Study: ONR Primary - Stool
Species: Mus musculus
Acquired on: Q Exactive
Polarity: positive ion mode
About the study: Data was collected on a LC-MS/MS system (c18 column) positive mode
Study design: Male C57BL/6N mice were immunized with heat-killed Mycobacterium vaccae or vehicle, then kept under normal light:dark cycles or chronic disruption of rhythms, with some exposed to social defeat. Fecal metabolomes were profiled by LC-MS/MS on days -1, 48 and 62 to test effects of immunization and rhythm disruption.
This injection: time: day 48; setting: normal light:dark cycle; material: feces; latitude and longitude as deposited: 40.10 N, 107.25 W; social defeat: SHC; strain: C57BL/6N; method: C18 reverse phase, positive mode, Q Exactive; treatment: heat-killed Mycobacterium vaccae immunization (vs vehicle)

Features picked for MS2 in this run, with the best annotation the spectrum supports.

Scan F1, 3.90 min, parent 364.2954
50-100%	364.2942 [precursor]
10-50%	95.0603 [C5H7N2+] / 317.2586 [C20H33N2O+ loss of CH5NO] / 335.2684 [C20H35N2O2+ loss of CH3N] / 347.2693 [C21H35N2O2+ loss of NH3]
0-10%	91.0541 [C7H7+] / 121.9808 / 137.8414 / 234.8954 / 329.2584 [C21H33N2O+ loss of H2O + NH3]
Ion formula C21H38N3O2+; adduct and structure open. Estimated probability 0.99.

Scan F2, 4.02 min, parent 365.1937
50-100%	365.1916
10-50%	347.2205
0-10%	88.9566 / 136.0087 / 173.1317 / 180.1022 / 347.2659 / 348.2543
No annotation.

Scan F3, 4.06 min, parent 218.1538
50-100%	218.1539 [precursor]
10-50%	173.1326 [C13H17+ loss of CH3NO]
0-10%	60.0450 [C2H6NO+] / 95.0853 [C7H11+] / 119.0853 [C9H11+ loss of C5H9NO] / 148.0755 [C9H10NO+ loss of C5H10] / 159.1167 [C12H15+ loss of C2H5NO] / 190.1221 [C12H16NO+ loss of C2H4] / 200.2010 / 203.1440
Ion formula C14H20NO+; adduct and structure open. Estimated probability 0.97.

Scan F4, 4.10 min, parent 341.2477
50-100%	341.2477 [precursor]
10-50%	121.1014 [C9H13+] / 133.1011 [C10H13+] / 159.1170 [C12H15+] / 161.1327 [C12H17+] / 281.2266 [C21H29+ loss of C2H4O2]
0-10%	107.0852 [C8H11+] / 147.1171 [C11H15+] / 199.1477 [C15H19+] / 323.2359 [C23H31O+ loss of H2O]
Ion formula C23H33O2+; adduct and structure open. Estimated probability 1.00.

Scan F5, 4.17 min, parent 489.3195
50-100%	145.1008 [C11H13+] / 159.1165 [C12H15+] / 161.1324 [C12H17+] / 173.1323 [C13H17+]
10-50%	95.0857 [C7H11+] / 119.0855 [C9H11+] / 131.0854 [C10H11+] / 133.1009 [C10H13+] / 187.1479 [C14H19+] / 489.3168 [precursor]
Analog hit: 11-Anhydro-16-oxoalisol A | CC(CC(O)C(O)C(C)(C)O)C1=C2C=CC3C4(C)CCC(=O)C(C)(C)C4CCC3(C)C2(C)CC1=O | [M+H]+ | delta +1.9793 | +O -CH2. Formula C29H44O6, [M+H]+. The link is tentative.

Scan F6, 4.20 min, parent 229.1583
50-100%	229.1588 [precursor]
10-50%	109.1013 [C8H13+] / 119.0855 [C9H11+] / 131.0856 [C10H11+ loss of C6H10O] / 147.1168 [C11H15+ loss of C5H6O] / 159.1169 [C12H15+ loss of C4H6O] / 169.1008 [C13H13+ loss of C3H8O] / 173.1328 [C13H17+ loss of C3H4O] / 187.1118 [C13H15O+ loss of C3H6] / 211.1477 [C16H19+ loss of H2O]
Ion formula C16H21O+; adduct and structure open. Estimated probability 1.00.

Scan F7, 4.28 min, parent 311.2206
50-100%	81.0700 [C6H9+] / 95.0854 [C7H11+] / 275.2001 [C18H27O2+ loss of 2 H2O] / 293.2102 [C18H29O3+ loss of H2O]
10-50%	93.0700 [C7H9+] / 107.0855 [C8H11+] / 109.1010 [C8H13+] / 121.1012 [C9H13+] / 133.1008 [C10H13+] / 145.1010 [C11H13+]
Ion formula C18H31O4+; adduct and structure open. Likely class: Fatty Acyls. Estimated probability 1.00.

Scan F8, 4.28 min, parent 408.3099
50-100%	355.2631 [C24H35O2+ loss of 2 H2O + NH3]
10-50%	159.1167 [C12H15+] / 373.2733 [C24H37O3+ loss of H2O + NH3]
0-10%	81.0699 [C6H9+] / 95.0856 [C7H11+] / 107.0856 [C8H11+] / 119.0853 [C9H11+] / 133.1016 [C10H13+] / 145.1014 [C11H13+] / 147.1165 [C11H15+]
Ion formula C24H42NO4+; adduct and structure open. Likely class: Steroids and steroid derivatives. Estimated probability 1.00.

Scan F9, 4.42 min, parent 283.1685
50-100%	237.1635 [C18H21+ loss of CH2O2] / 283.1682 [precursor]
10-50%	181.1013 [C14H13+] / 227.1060 [C15H15O2+ loss of C4H8]
0-10%	81.0699 [C6H9+] / 95.0854 [C7H11+] / 143.0855 [C11H11+] / 169.1003 [C13H13+] / 195.1172 [C15H15+ loss of C4H8O2] / 203.1064 [C13H15O2+ loss of C6H8]
Tentative composition C19H23O2+. Estimated probability 0.81.

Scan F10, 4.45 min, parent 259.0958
50-100%	121.0647 [C8H9O+] / 149.0596 [C9H9O2+]
10-50%	137.0595 [C8H9O2+] / 165.0546 [C9H9O3+ loss of C6H6O] / 213.0905 [C14H13O2+ loss of CH2O2] / 224.1241
0-10%	119.0493 / 159.1169 [C12H15+ loss of C3O4] / 241.0851 [C15H13O3+ loss of H2O] / 259.0959 [precursor]
Ion formula C15H15O4+; adduct and structure open. Likely class: Stilbenes. Estimated probability 1.00.

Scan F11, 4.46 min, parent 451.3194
50-100%	95.0853 [C7H11+] / 107.0855 [C8H11+] / 145.1011 [C11H13+] / 157.1011 [C12H13+] / 159.1167 [C12H15+] / 173.1322 [C13H17+] / 175.1479 [C13H19+] / 199.1475 [C15H19+] / 213.1638 / 451.3256 [precursor]
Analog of 3-Hydroxy-11-ursen-28,13-olide (CC1CCC23CCC4(C)C5(C)CCC6C(C)(C)C(O)CCC6(C)C5C=CC4(OC2=O)C3C1C); mass difference -4.0313, -H4. Likely C30H42O3, observed as [M+H]+. The scaffold is a hypothesis.

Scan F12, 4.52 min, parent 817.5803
50-100%	355.2629 [C24H35O2+]
10-50%	159.1169 [C12H15+] / 337.2530 [C24H33O+] / 373.2740 [C24H37O3+]
0-10%	145.1020 [C11H13+] / 149.1326 [C11H17+] / 161.1322 [C12H17+] / 173.1323 [C13H17+] / 177.1280 [C12H17O+] / 356.2651
Ion formula C48H81O10+; adduct and structure open. Likely class: Steroids and steroid derivatives. Estimated probability 1.00.
Candidates for C24H40O5 [2M+H]+, with the chance of each: Muricholic acid, CC(CCC(=O)O)C1CCC2C3C(O)C(O)C4CC(O)CCC4(C)C3CCC12C (0.30) | other (0.70)

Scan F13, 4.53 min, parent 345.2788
50-100%	107.0854 [C8H11+] / 135.1167 [C10H15+] / 149.1325 [C11H17+] / 345.2785 [precursor]
10-50%	81.0700 [C6H9+] / 93.0698 [C7H9+] / 95.0854 [C7H11+] / 109.1011 [C8H13+] / 121.1012 [C9H13+] / 249.1850 [C16H25O2+ loss of C7H12]
Ion formula C23H37O2+; adduct and structure open. Likely class: Steroids and steroid derivatives. Estimated probability 0.99.
Candidates, with the chance of each: CC(CCC(=O)O)C1CCC2C1CCC1C2CCC2CC(O)CCC21C as [M+H-H2O]+ (0.13) | CC(CCC(=O)O)C1CCC2C3CCC4CC(O)CCC4C3CCC12C as [M+H-H2O]+ (0.09) | Cardanolide, CC12CCCCC1CCC1C2CCC2(C)C(C3COC(=O)C3)CCC12 as [M+H]+ (0.03) | other (0.75)

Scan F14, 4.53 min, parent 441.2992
50-100%	105.0698 [C8H9+] / 107.0854 [C8H11+] / 119.0855 [C9H11+] / 133.1011 [C10H13+] / 149.0960 / 159.1169 [C12H15+] / 161.1325 [C12H17+] / 173.1328 [C13H17+] / 199.1482 [C15H19+] / 441.2955 [precursor]
Level 3: related to the [M+H-H2O]+ ion of Asiatic Acid, CC1CCC2(C(=O)O)CCC3(C)C(=CCC4C5(C)CC(O)C(O)C(C)(CO)C5CCC43C)C2C1C, with -C2H6 (-30.0470 Da). Ion formula C28H41O4+. The formula is firmer than the structure.

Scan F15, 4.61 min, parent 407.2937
50-100%	187.1479 [C14H19+] / 407.2931 [precursor]
10-50%	95.0854 [C7H11+] / 107.0854 [C8H11+] / 119.0854 [C9H11+] / 133.1010 [C10H13+] / 145.1010 [C11H13+] / 147.1168 [C11H15+] / 159.1168 [C12H15+] / 173.1324 [C13H17+]
Tentative composition C28H39O2+. This ion alone may not settle the call. Estimated probability 0.62.

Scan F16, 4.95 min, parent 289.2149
50-100%	289.2155 [precursor]
10-50%	81.0700 [C6H9+] / 95.0855 [C7H11+] / 107.0853 [C8H11+] / 119.0855 [C9H11+] / 121.1009 [C9H13+] / 133.1009 [C10H13+] / 145.1009 [C11H13+] / 147.1167 [C11H15+] / 161.1326 [C12H17+]
Ion formula C19H29O2+; adduct and structure open. Estimated probability 1.00.

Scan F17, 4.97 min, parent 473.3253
50-100%	149.0961 [C10H13O+]
10-50%	95.0853 [C7H11+] / 135.1170 [C10H15+] / 159.1171 [C12H15+] / 161.1326 [C12H17+] / 173.1322 [C13H17+] / 185.1323 / 187.1476 [C14H19+] / 199.1481 [C15H19+] / 427.3196 [C28H43O3+ loss of CH2O2]
Level 3: related to the [M+H-H2O]+ ion of Asiatic Acid, CC1CCC2(C(=O)O)CCC3(C)C(=CCC4C5(C)CC(O)C(O)C(C)(CO)C5CCC43C)C2C1C, with +O -CH2 (+1.9793 Da). Ion formula C29H45O5+. The link is tentative.

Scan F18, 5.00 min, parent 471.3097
50-100%	95.0854 [C7H11+] / 107.0855 [C8H11+] / 119.0855 [C9H11+] / 121.1012 [C9H13+] / 145.1013 [C11H13+] / 161.1323 [C12H17+] / 173.1323 [C13H17+] / 175.1479 [C13H19+] / 187.1480 [C14H19+] / 471.3102 [precursor]
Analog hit: Arjungenin | CC1(C)CCC2(C(=O)O)CCC3(C)C(=CCC4C5(C)CC(O)C(O)C(C)(CO)C5CCC43C)C2C1O | [M+H-H2O]+ | delta -16.0313 | -CH4. Ion formula C29H43O5+. Treat the relationship as a lead only.

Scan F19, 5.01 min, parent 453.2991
50-100%	95.0854 [C7H11+] / 107.0854 [C8H11+] / 119.0854 [C9H11+] / 121.1011 [C9H13+] / 159.1168 [C12H15+] / 173.1326 [C13H17+] / 187.1478 [C14H19+] / 453.2995 [precursor]
10-50%	145.1012 [C11H13+] / 407.2934 [C28H39O2+ loss of CH2O2]
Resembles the [M+H]+ spectrum of a known compound (CC1(C(=O)O)CCC2(C)CCC3(C)C(=C2C1)CC(=O)C1C2(C)CCC(=O)C(C)(C)C2CCC13C, m/z 469.3312); the precursor differs by -CH4. Ion C29H41O4+, neutral C29H40O4. The formula is firmer than the structure.

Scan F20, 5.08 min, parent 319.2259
50-100%	255.2104 [C19H27+ loss of CH2O2 + H2O] / 273.2206 [C19H29O+ loss of CH2O2] / 319.2254 [precursor]
10-50%	69.0702 / 109.1010 [C8H13+] / 149.0960 [C10H13O+] / 151.1119 [C10H15O+] / 163.1120 [C11H15O+] / 199.1478 [C15H19+] / 301.2152 [C20H29O2+ loss of H2O]
Level 3: related to the [M+H-H2O]+ ion of 7-hydroxy-1,4a-dimethyl-9-oxo-7-propan-2-yl-2,3,4,4b,5,6,10,10a-octahydrophenanthrene-1-carboxylic acid, CC(C)C1(O)C=C2C(=O)CC3C(C)(C(=O)O)CCCC3(C)C2CC1, with +H2 (+2.0157 Da). That gives C20H31O3+. Reads as two more hydrogens (a reduced form). The scaffold is a hypothesis.
